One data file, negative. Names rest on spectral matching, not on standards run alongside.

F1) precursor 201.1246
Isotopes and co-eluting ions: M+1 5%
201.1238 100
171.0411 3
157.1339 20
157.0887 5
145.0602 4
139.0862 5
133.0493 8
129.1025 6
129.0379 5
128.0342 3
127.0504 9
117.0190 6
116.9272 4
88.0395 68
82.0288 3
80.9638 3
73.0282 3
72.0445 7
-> Likely formula C9H18N2O3 ([M-H]-, ion C9H17N2O3-). Class: Carboxylic acids and derivatives. Eluted at 1.2 min. CE 40.
Peak assignments: m/z 72.0445 C3H6NO- (C6H11NO2 lost); m/z 73.0282 C3H5O2- (C6H12N2O lost); m/z 88.0395 C3H6NO2- (C6H11NO lost); m/z 127.0504 C5H7N2O2- (C4H10O lost); m/z 128.0342 C5H6NO3- (C4H11N lost); m/z 129.1025 C6H13N2O- (C3H4O2 lost); m/z 139.0862 C7H11N2O- (C2H6O2 lost); m/z 145.0602 C5H9N2O3- (C4H8 lost); m/z 157.1339 C8H17N2O- (CO2 lost); m/z 201.1238 precursor

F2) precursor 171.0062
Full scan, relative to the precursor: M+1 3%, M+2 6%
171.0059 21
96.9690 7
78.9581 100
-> Likely formula C3H9O6P ([M-H]-, ion C3H8O6P-). Eluted at 1.2 min. CE 40.
Peak assignments: m/z 78.9581 O3P- (C3H8O3 lost); m/z 96.9690 H2O4P- (C3H6O2 lost); m/z 171.0059 precursor
Structure candidates for C3H9O6P [M-H]-, most likely first: Glycerol 3-phosphate, O=P(O)(O)OCC(O)CO 30%; Glycerol 2-phosphate, O=P(O)(O)OC(CO)CO 23%; not listed 47%

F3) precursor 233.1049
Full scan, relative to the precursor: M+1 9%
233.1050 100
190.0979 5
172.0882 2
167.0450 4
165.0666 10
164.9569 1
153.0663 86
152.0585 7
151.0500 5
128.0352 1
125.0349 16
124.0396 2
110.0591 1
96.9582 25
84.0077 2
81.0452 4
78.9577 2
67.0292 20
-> C11H14N4O2, [M-H]-: Cyclo(his-pro) or an isomer (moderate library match). O=C1NC(Cc2cnc[nH]2)C(=O)N2CCCC12. (Organic acids and derivatives > Carboxylic acids and derivatives). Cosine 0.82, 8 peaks. Eluted at 1.2 min. CE 40.
Peak assignments: m/z 67.0292 C3H3N2- (C8H10N2O2 lost); m/z 125.0349 C5H5N2O2- (C6H8N2 lost); m/z 151.0500 C7H7N2O2- (C4H6N2 lost); m/z 153.0663 C7H9N2O2- (C4H4N2 lost); m/z 165.0666 C8H9N2O2- (C3H4N2 lost); m/z 190.0979 C10H12N3O- (HNCO lost); m/z 233.1050 precursor

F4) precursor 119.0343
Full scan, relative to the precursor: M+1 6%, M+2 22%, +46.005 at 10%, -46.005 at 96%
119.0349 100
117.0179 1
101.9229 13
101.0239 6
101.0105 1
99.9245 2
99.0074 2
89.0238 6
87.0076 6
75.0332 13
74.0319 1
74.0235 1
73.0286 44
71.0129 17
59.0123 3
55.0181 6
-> Ion formula C4H7O4-; adduct and structure open. Eluted at 1.2 min. CE 40.
Peak assignments: m/z 55.0181 C3H3O- (CH2O2 + H2O lost); m/z 59.0123 C2H3O2- (C2H4O2 lost); m/z 71.0129 C3H3O2- (CH4O2 lost); m/z 73.0286 C3H5O2- (CH2O2 lost); m/z 87.0076 C3H3O3- (CH4O lost); m/z 89.0238 C3H5O3- (CH2O lost); m/z 101.0239 C4H5O3- (H2O lost); m/z 119.0349 precursor

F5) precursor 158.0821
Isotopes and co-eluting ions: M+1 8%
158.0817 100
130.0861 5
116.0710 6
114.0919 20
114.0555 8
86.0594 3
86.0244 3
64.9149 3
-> Ion formula C7H12NO3-; adduct and structure open. Eluted at 1.2 min. CE 40.
Peak assignments: m/z 86.0244 C3H4NO2- (C4H8O lost); m/z 86.0594 C4H8NO- (C3H4O2 lost); m/z 114.0555 C5H8NO2- (C2H4O lost); m/z 114.0919 C6H12NO- (CO2 lost); m/z 116.0710 C5H10NO2- (C2H2O lost); m/z 130.0861 C6H12NO2- (CO lost); m/z 158.0817 precursor

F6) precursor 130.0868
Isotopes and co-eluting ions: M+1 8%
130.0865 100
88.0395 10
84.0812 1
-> Ion formula C6H12NO2-; adduct and structure open. Class: Carboxylic acids and derivatives. Possibly formed in the source. Eluted at 1.2 min. CE 40.
Peak assignments: m/z 84.0812 C5H10N- (CH2O2 lost); m/z 88.0395 C3H6NO2- (C3H6 lost); m/z 130.0865 precursor

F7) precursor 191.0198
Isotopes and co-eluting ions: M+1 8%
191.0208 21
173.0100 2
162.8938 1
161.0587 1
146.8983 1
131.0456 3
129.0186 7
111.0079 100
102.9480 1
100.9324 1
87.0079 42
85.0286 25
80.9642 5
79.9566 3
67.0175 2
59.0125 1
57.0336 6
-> C6H8O7, seen as [M-H]-. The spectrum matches Citric acid, O=C(O)CC(O)(CC(=O)O)C(=O)O (MSI level 2). No standard was run, so an isomer is possible. (Carboxylic acids and derivatives). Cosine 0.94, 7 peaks. Eluted at 1.2 min. CE 40.
Peak assignments: m/z 57.0336 C3H5O- (C3H2O6 lost); m/z 85.0286 C4H5O2- (C2H2O5 lost); m/z 87.0079 C3H3O3- (C3H4O4 lost); m/z 111.0079 C5H3O3- (CH4O4 lost); m/z 129.0186 C5H5O4- (CH2O3 lost)

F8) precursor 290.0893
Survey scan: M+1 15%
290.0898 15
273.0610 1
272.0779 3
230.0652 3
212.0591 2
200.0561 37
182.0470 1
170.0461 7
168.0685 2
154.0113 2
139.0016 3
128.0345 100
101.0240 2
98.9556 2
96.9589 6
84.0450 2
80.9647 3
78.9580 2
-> Likely formula C11H17NO8 ([M-H]-, ion C11H16NO8-). Class: Carboxylic acids and derivatives. Eluted at 1.2 min. CE 40.
Peak assignments: m/z 128.0345 C5H6NO3- (C6H10O5 lost); m/z 200.0561 C8H10NO5- (C3H6O3 lost)
Structure candidates for C11H17NO8 [M-H]-, most likely first: N-Fructosyl pyroglutamate, O=C(O)C1CCC(=O)N1CC1(O)OC(CO)C(O)C1O 30%; O=C(O)C1CCC(=O)N1CC1(O)OCC(O)C(O)C1O 17%; O=C(CN1C(=O)CCC1C(=O)O)C(O)C(O)C(O)CO 5%; not listed 48%
